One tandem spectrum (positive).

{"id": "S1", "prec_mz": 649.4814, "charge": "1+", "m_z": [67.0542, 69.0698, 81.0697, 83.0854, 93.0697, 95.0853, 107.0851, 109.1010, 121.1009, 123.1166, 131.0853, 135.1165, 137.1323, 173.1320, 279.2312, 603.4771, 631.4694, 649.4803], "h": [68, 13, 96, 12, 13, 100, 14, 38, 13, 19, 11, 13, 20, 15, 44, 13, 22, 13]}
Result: Best ion formula, uncertain: C42H65O5+. tR 394 s.
Peak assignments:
  m/z 649.4803 C42H65O5+ precursor
  m/z 631.4694 C42H63O4+ (H2O lost)
  m/z 603.4771 C41H63O3+ (CH2O2 lost)
  m/z 279.2312 C18H31O2+
  m/z 173.1320 C13H17+
  m/z 137.1323 C10H17+
  m/z 135.1165 C10H15+
  m/z 131.0853 C10H11+
  m/z 123.1166 C9H15+
  m/z 109.1010 C8H13+
  m/z 107.0851 C8H11+
  m/z 95.0853 C7H11+
  m/z 93.0697 C7H9+
  m/z 83.0854 C6H11+
  m/z 81.0697 C6H9+
  m/z 69.0698 C5H9+
  m/z 67.0542 C5H7+

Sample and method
Organism: Alternaria
Acquired on: Q Exactive
Study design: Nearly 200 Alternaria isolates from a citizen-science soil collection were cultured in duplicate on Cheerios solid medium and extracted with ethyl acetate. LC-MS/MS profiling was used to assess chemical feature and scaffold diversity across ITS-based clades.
Time: 3 weeks
Extract: ethyl acetate
Method: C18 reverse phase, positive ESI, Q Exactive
Material: fungal culture extract
Dataset: Chemical and Genetic Fungal Diversity
Tags: LCMS, ALTERNARIA
